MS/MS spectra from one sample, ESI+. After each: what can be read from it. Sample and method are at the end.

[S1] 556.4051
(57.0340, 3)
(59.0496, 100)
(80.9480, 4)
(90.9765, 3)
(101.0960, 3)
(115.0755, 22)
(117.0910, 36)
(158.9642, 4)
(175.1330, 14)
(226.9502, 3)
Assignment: C27H58NO10+; most likely C27H54O10 as [M+NH4]+. No structure assigned. Class: Organooxygen compounds. Confidence 0.94. It comes off at 302 s.
Peaks:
175.1330 = C9H19O3+
117.0910 = C6H13O2+
115.0755 = C6H11O2+
59.0496 = C3H7O+
Ranked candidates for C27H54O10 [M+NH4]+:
CC(O)COC(C)COC(C)COC(C)COC(C)COC(C)COC(C)COC(C)COCC1CO1 (in silico): 11%
CC(CO)OCC(C)OCC(C)OCC(C)OCC(C)OCC(C)OCC(C)OCC(C)OCC1CO1 (in silico): 3%
something else: 86%

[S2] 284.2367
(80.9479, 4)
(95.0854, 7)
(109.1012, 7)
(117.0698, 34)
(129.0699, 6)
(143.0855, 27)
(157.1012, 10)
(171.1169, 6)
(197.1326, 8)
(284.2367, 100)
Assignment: The ion is C20H30N+. Confidence 1.00. It comes off at 301 s.
Peaks:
284.2367 = C20H30N+ precursor
197.1326 = C15H17+
171.1169 = C13H15+
157.1012 = C12H13+
143.0855 = C11H11+
129.0699 = C10H9+
117.0698 = C9H9+
109.1012 = C8H13+
95.0854 = C7H11+

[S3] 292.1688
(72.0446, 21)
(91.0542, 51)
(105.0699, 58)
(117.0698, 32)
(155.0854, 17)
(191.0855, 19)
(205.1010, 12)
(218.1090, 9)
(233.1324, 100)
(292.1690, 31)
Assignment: C20H22NO+; most likely C20H21NO as [M+H]+. No structure assigned. Class: Dibenzocycloheptenes. Confidence 0.97. It comes off at 342 s.
Peaks:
292.1690 = C20H22NO+ precursor
233.1324 = C18H17+
205.1010 = C16H13+
191.0855 = C15H11+
155.0854 = C12H11+
117.0698 = C9H9+
105.0699 = C8H9+
91.0542 = C7H7+
72.0446 = C3H6NO+
Ranked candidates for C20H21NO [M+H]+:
CN(C=O)CCC=C1c2ccccc2CCc2ccccc21: 30%
CC(=O)NCCC=C1c2ccccc2CCc2ccccc21 (in silico): 7%
something else: 63%

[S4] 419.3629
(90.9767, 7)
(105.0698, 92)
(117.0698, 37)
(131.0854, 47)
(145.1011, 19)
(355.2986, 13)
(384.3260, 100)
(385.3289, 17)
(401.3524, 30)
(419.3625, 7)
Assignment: C26H47N2O2+; most likely C26H46N2O2 as [M+H]+. No structure assigned. Confidence 0.85. It comes off at 329 s.
Peaks:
419.3625 = C26H47N2O2+ precursor
401.3524 = C26H45N2O+
384.3260 = C26H42NO+
355.2986 = C25H39O+
145.1011 = C11H13+
131.0854 = C10H11+
117.0698 = C9H9+
105.0698 = C8H9+

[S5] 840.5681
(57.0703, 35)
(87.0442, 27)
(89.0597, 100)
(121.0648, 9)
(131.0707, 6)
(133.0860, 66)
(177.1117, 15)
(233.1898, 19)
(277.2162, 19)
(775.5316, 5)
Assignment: C42H82NO15+; most likely C42H78O15 as [M+NH4]+. No structure assigned. Class: Benzene and substituted derivatives. Confidence 0.97. It comes off at 381 s.
Peaks:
277.2162 = C18H29O2+
233.1898 = C16H25O+
177.1117 = C8H17O4+
133.0860 = C6H13O3+
131.0707 = C6H11O3+
121.0648 = C8H9O+
89.0597 = C4H9O2+
87.0442 = C4H7O2+
57.0703 = C4H9+
Ranked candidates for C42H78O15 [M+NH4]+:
Triton X-100.14, CC(C)(C)CC(C)(C)c1ccc(OCCOCCOCCOCCOCCOCCOCCOCCOCCOCCOCCOCCOCCOCCO)cc1: 56%
CCCCCCCCc1ccc(OCCOCCOCCOCCOCCOCCOCCOCCOCCOCCOCCOCCOCCOCCO)cc1: 3%
something else: 41%

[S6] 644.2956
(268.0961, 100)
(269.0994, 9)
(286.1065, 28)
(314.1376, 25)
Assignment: The ion is C36H42N3O8+. This ion alone may not settle the call. Confidence 0.93. It comes off at 321 s.
Peaks:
314.1376 = C18H20NO4+
286.1065 = C16H16NO4+
268.0961 = C16H14NO3+

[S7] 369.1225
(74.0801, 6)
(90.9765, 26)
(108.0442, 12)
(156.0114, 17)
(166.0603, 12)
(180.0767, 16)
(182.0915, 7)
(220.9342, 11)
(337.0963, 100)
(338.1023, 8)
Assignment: C15H21N4O5S+; most likely C15H20N4O5S as [M+H]+. No structure assigned. Class: Benzene and substituted derivatives. Confidence 0.96. It comes off at 287 s.
Peaks:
337.0963 = C14H17N4O4S+
182.0915 = C8H12N3O2+
180.0767 = C8H10N3O2+
166.0603 = C7H8N3O2+
156.0114 = C6H6NO2S+
108.0442 = C6H6NO+

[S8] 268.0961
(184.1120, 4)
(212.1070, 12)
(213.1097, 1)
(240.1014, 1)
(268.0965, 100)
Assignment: The ion is C16H14NO3+. Confidence 0.99. It comes off at 296 s.
Peaks:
268.0965 = C16H14NO3+ precursor
240.1014 = C15H14NO2+
212.1070 = C14H14NO+
184.1120 = C13H14N+
Ranked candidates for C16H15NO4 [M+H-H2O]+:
Coumarin 343, O=C(O)c1cc2cc3c4c(c2oc1=O)CCCN4CCC3: 30%
something else: 70%

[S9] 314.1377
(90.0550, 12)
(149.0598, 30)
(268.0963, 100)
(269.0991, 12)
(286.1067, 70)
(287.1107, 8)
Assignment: C18H19NO4, seen as [M+H]+; assigned to Coumarin 314, CCOC(=O)c1cc2cc3c4c(c2oc1=O)CCCN4CCC3. Class: Coumarins and derivatives. Confidence 0.95. It comes off at 365 s.
Peaks:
286.1067 = C16H16NO4+
268.0963 = C16H14NO3+
149.0598 = C9H9O2+
90.0550 = C3H8NO2+
Ranked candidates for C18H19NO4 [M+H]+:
Coumarin 314, CCOC(=O)c1cc2cc3c4c(c2oc1=O)CCCN4CCC3: 95%
something else: 5%

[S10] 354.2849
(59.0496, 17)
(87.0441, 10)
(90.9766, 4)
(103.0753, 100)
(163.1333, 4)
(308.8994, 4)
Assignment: C17H40NO6+; most likely C17H36O6 as [M+NH4]+. No structure assigned. Class: Organooxygen compounds. Confidence 0.94. It comes off at 337 s.
Peaks:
103.0753 = C5H11O2+
87.0441 = C4H7O2+
59.0496 = C3H7O+
Ranked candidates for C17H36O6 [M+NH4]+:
CCCCOCCOCCOCOCCOCCOCCCC: 33%
something else: 67%

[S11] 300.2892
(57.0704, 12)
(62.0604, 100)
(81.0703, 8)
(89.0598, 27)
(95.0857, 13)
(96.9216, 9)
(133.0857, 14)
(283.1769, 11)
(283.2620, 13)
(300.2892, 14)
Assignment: Lipid: NAE 16:0 (C18H37NO2, [M+H]+). It comes off at 432 s.
Peaks:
300.2892 = C18H38NO2+ precursor
283.2620 = C18H35O2+
95.0857 = C7H11+
81.0703 = C6H9+
62.0604 = C2H8NO+
57.0704 = C4H9+

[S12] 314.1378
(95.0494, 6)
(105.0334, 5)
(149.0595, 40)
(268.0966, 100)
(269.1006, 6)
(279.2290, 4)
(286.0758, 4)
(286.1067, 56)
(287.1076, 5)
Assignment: C18H19NO4, seen as [M+H]+; assigned to Coumarin 314, CCOC(=O)c1cc2cc3c4c(c2oc1=O)CCCN4CCC3. Class: Coumarins and derivatives. Confidence 0.95. It comes off at 401 s.
Peaks:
286.1067 = C16H16NO4+
268.0966 = C16H14NO3+
149.0595 = C9H9O2+
105.0334 = C7H5O+
95.0494 = C6H7O+
Ranked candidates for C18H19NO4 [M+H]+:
Coumarin 314, CCOC(=O)c1cc2cc3c4c(c2oc1=O)CCCN4CCC3: 95%
something else: 5%

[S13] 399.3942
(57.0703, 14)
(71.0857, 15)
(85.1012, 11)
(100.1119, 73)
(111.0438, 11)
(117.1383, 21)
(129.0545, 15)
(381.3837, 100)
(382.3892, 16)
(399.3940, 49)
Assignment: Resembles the [M+H]+ spectrum of 3-hydroxyoctadecanoyl amylamine (CCCCCCCCCCCCCCCC(O)CC(=O)NCCCCC, m/z 370.3680); the precursor differs by +CH3N. So [M+H]+ of C24H50N2O2. The link is tentative. It comes off at 326 s.
Peaks:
399.3940 = C24H51N2O2+ precursor
381.3837 = C24H49N2O+
117.1383 = C6H17N2+
100.1119 = C6H14N+
85.1012 = C6H13+
71.0857 = C5H11+
57.0703 = C4H9+

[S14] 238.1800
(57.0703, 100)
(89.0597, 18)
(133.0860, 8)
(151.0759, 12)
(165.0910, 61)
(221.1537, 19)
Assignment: The ion is C14H24NO2+. Confidence 0.94. It comes off at 362 s.
Peaks:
221.1537 = C14H21O2+
165.0910 = C10H13O2+
151.0759 = C9H11O2+
57.0703 = C4H9+

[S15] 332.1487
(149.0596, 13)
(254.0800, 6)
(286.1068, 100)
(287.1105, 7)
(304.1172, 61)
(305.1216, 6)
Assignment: C18H22NO5+; most likely C18H21NO5 as [M+H]+. No structure assigned. Confidence 0.91. It comes off at 286 s.
Peaks:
304.1172 = C16H18NO5+
286.1068 = C16H16NO4+
254.0800 = C15H12NO3+
149.0596 = C9H9O2+

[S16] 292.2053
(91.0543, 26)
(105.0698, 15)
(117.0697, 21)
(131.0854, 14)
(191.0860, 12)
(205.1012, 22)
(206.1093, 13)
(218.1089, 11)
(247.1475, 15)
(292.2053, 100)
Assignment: C21H26N+; most likely C21H25N as [M+H]+. No structure assigned. Confidence 1.00. It comes off at 275 s.
Peaks:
292.2053 = C21H26N+ precursor
247.1475 = C19H19+
218.1089 = C17H14+•
206.1093 = C16H14+•
205.1012 = C16H13+
191.0860 = C15H11+
131.0854 = C10H11+
117.0697 = C9H9+
105.0698 = C8H9+
91.0543 = C7H7+
Ranked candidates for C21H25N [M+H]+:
Melitracen, CN(C)CCC=C1c2ccccc2C(C)(C)c2ccccc21: 30%
CN(C)CCCC12CCC(c3ccccc31)c1ccccc12: 9%
CC1Cc2ccccc2C(=CCCN(C)C)c2ccccc21: 7%
CNCCCCC12CCC(c3ccccc31)c1ccccc12 (in silico): 4%
something else: 50%

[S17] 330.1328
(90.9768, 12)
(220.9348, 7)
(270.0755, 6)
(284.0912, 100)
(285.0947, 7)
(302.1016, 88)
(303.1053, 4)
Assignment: C18H20NO5+; most likely C18H19NO5 as [M+H]+. No structure assigned. Confidence 0.97. It comes off at 281 s.
Peaks:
302.1016 = C16H16NO5+
284.0912 = C16H14NO4+
270.0755 = C15H12NO4+

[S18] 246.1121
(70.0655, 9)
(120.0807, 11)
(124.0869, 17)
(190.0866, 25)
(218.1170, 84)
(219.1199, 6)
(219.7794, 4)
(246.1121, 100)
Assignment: Tentative composition C14H16NO3+. Confidence 0.73. It comes off at 269 s.
Peaks:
246.1121 = C14H16NO3+ precursor
218.1170 = C13H16NO2+
190.0866 = C11H12NO2+
120.0807 = C8H10N+
70.0655 = C4H8N+

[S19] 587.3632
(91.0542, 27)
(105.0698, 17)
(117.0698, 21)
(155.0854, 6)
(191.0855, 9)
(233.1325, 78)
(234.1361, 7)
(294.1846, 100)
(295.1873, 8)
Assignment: The ion is C40H47N2O2+. Class: Dibenzocycloheptenes. Confidence 0.99. It comes off at 268 s.
Peaks:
294.1846 = C20H24NO+
233.1325 = C18H17+
191.0855 = C15H11+
155.0854 = C12H11+
117.0698 = C9H9+
105.0698 = C8H9+
91.0542 = C7H7+

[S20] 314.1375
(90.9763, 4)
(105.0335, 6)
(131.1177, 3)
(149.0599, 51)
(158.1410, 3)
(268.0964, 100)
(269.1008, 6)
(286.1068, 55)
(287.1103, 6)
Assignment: The ion is C18H20NO4+. Class: Coumarins and derivatives. Confidence 1.00. It comes off at 447 s.
Peaks:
286.1068 = C16H16NO4+
268.0964 = C16H14NO3+
149.0599 = C9H9O2+
105.0335 = C7H5O+

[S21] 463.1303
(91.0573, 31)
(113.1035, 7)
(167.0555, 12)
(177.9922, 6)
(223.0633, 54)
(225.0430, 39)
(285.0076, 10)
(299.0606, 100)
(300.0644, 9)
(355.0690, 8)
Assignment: The ion is C23H22F3N2O3S+. Confidence 0.99. It comes off at 446 s.
Peaks:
299.0606 = C16H13NO3S+•
177.9922 = C6H3F3NS+
91.0573 = C4H11S+

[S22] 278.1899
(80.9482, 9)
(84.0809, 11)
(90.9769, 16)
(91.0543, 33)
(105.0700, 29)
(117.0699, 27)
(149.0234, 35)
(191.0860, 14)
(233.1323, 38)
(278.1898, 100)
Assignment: The ion is C20H24N+. Class: Dibenzocycloheptenes. Confidence 1.00. It comes off at 480 s.
Peaks:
278.1898 = C20H24N+ precursor
233.1323 = C18H17+
191.0860 = C15H11+
117.0699 = C9H9+
105.0700 = C8H9+
91.0543 = C7H7+
84.0809 = C5H10N+

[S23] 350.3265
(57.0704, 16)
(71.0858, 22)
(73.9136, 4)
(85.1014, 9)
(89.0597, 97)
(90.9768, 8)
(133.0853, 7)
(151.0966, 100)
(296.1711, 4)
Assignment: C19H44NO4+; most likely C19H40O4 as [M+NH4]+. No structure assigned. Confidence 0.94. It comes off at 440 s.
Peaks:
151.0966 = C6H15O4+
85.1014 = C6H13+
71.0858 = C5H11+
57.0704 = C4H9+
Ranked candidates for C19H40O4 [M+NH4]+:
2-[2-(2-tridecoxyethoxy)ethoxy]ethanol, CCCCCCCCCCCCCOCCOCCOCCO: 50%
2-[2-(2-tridecan-2-yloxyethoxy)ethoxy]ethanol, CCCCCCCCCCCC(C)OCCOCCOCCO: 9%
something else: 41%

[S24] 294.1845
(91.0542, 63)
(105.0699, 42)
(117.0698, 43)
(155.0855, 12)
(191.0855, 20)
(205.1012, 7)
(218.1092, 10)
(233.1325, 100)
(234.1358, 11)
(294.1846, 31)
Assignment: The ion is C20H24NO+. Class: Dibenzocycloheptenes. Confidence 1.00. It comes off at 268 s.
Peaks:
294.1846 = C20H24NO+ precursor
233.1325 = C18H17+
205.1012 = C16H13+
191.0855 = C15H11+
155.0855 = C12H11+
117.0698 = C9H9+
105.0699 = C8H9+
91.0542 = C7H7+

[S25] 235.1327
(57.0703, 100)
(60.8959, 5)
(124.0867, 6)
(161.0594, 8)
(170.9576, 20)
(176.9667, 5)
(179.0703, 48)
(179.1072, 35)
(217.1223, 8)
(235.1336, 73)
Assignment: The ion is C14H19O3+. Confidence 1.00. It comes off at 315 s.
Peaks:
235.1336 = C14H19O3+ precursor
217.1223 = C14H17O2+
179.1072 = C11H15O2+
179.0703 = C10H11O3+
161.0594 = C10H9O2+
57.0703 = C4H9+

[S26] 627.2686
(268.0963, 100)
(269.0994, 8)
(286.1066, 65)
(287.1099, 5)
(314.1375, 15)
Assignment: The ion is C36H39N2O8+. Class: Coumarins and derivatives. Confidence 0.99. It comes off at 321 s.
Peaks:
314.1375 = C18H20NO4+
286.1066 = C16H16NO4+
268.0963 = C16H14NO3+
Ranked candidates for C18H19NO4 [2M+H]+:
Coumarin 314, CCOC(=O)c1cc2cc3c4c(c2oc1=O)CCCN4CCC3: 30%
something else: 70%

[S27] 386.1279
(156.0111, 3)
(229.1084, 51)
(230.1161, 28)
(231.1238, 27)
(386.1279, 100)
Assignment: C18H20N5O3S+; most likely C18H19N5O3S as [M+H]+. No structure assigned. Confidence 0.99. It comes off at 273 s.
Peaks:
386.1279 = C18H20N5O3S+ precursor
231.1238 = C12H15N4O+
230.1161 = C12H14N4O+•
229.1084 = C12H13N4O+
156.0111 = C6H6NO2S+
Ranked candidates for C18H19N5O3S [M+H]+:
Nc1ccc(S(=O)(=O)Nc2nc3ccccc3nc2N2CCOCC2)cc1: 11%
something else: 89%

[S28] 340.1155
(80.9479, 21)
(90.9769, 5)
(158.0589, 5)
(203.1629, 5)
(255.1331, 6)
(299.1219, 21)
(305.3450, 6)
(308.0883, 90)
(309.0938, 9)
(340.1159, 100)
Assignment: C17H19NNaO5+; most likely C17H19NO5 as [M+Na]+. No structure assigned. This ion alone may not settle the call. Confidence 0.92. It comes off at 285 s.
Peaks:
340.1159 = C17H19NNaO5+ precursor
308.0883 = C16H15NNaO4+

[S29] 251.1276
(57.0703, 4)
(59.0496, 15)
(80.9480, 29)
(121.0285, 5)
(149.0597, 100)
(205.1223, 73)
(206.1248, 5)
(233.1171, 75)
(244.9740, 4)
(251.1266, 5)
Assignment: C14H19O4+; most likely C14H18O4 as [M+H]+. No structure assigned. Class: Organooxygen compounds. Confidence 0.97. It comes off at 274 s.
Peaks:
251.1266 = C14H19O4+ precursor
233.1171 = C14H17O3+
205.1223 = C13H17O2+
149.0597 = C9H9O2+
121.0285 = C7H5O2+
59.0496 = C3H7O+
57.0703 = C4H9+
Ranked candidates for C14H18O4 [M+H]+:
5-(4-ethoxyphenyl)-3-methyl-5-oxopentanoic acid, CCOc1ccc(C(=O)CC(C)CC(=O)O)cc1: 22%
6-(4-ethoxyphenyl)-6-oxohexanoic acid, CCOc1ccc(C(=O)CCCCC(=O)O)cc1: 17%
something else: 61%

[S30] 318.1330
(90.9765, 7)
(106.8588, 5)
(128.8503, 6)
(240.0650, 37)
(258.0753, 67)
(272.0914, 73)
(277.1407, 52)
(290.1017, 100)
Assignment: C17H20NO5+; most likely C17H19NO5 as [M+H]+. No structure assigned. Confidence 0.97. It comes off at 285 s.
Peaks:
290.1017 = C15H16NO5+
272.0914 = C15H14NO4+
258.0753 = C14H12NO4+
240.0650 = C14H10NO3+

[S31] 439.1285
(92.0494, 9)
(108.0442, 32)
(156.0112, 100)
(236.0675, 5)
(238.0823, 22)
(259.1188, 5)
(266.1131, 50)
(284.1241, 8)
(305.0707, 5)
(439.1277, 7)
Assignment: C18H23N4O7S+; most likely C18H22N4O7S as [M+H]+. No structure assigned. Class: Benzene and substituted derivatives. Confidence 0.94. It comes off at 273 s.
Peaks:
439.1277 = C18H23N4O7S+ precursor
305.0707 = C13H13N4O3S+
284.1241 = C12H18N3O5+
266.1131 = C12H16N3O4+
238.0823 = C10H12N3O4+
236.0675 = C10H10N3O4+
156.0112 = C6H6NO2S+
108.0442 = C6H6NO+
92.0494 = C6H6N+

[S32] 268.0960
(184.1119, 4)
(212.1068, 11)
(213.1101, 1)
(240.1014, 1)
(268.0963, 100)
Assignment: The ion is C16H14NO3+. Class: Coumarins and derivatives. Confidence 0.99. It comes off at 320 s.
Peaks:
268.0963 = C16H14NO3+ precursor
240.1014 = C15H14NO2+
212.1068 = C14H14NO+
184.1119 = C13H14N+
Ranked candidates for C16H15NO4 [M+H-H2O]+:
Coumarin 343, O=C(O)c1cc2cc3c4c(c2oc1=O)CCCN4CCC3: 30%
something else: 70%

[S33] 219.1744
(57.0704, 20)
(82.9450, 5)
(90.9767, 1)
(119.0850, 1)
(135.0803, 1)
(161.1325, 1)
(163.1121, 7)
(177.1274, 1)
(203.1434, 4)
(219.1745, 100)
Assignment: C15H23O+; most likely C15H22O as [M+H]+. No structure assigned. Confidence 0.96. It comes off at 388 s.
Peaks:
219.1745 = C15H23O+ precursor
203.1434 = C14H19O+
177.1274 = C12H17O+
163.1121 = C11H15O+
161.1325 = C12H17+
135.0803 = C9H11O+
57.0704 = C4H9+
Ranked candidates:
3,5-Di-tert-butylbenzaldehyde, CC(C)(C)c1cc(C=O)cc(C(C)(C)C)c1 as [M+H]+: 37%
3,5-Di-tert-butyl-4-hydroxybenzyl alcohol, CC(C)(C)c1cc(CO)cc(C(C)(C)C)c1O as [M+H-H2O]+: 5%
something else: 58%

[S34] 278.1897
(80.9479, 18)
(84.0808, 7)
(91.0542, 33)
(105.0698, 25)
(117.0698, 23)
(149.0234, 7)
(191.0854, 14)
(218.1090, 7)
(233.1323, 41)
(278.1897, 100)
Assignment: The ion is C20H24N+. Class: Dibenzocycloheptenes. Confidence 1.00. It comes off at 289 s.
Peaks:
278.1897 = C20H24N+ precursor
233.1323 = C18H17+
218.1090 = C17H14+•
191.0854 = C15H11+
117.0698 = C9H9+
105.0698 = C8H9+
91.0542 = C7H7+
84.0808 = C5H10N+

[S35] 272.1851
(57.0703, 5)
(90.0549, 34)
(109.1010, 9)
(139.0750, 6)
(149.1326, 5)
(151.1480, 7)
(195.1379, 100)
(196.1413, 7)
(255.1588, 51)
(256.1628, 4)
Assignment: The ion is C14H26NO4+. Confidence 1.00. It comes off at 284 s.
Peaks:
255.1588 = C14H23O4+
195.1379 = C12H19O2+
151.1480 = C11H19+
149.1326 = C11H17+
139.0750 = C8H11O2+
109.1010 = C8H13+
57.0703 = C4H9+

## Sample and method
Mass spectrometer: Q Exactive
Sample metadata: material: standard mix; method: C18 RP UHPLC positive, Q Exactive; run type: standard
Study: Neurogerm Core buffer-stored samples.
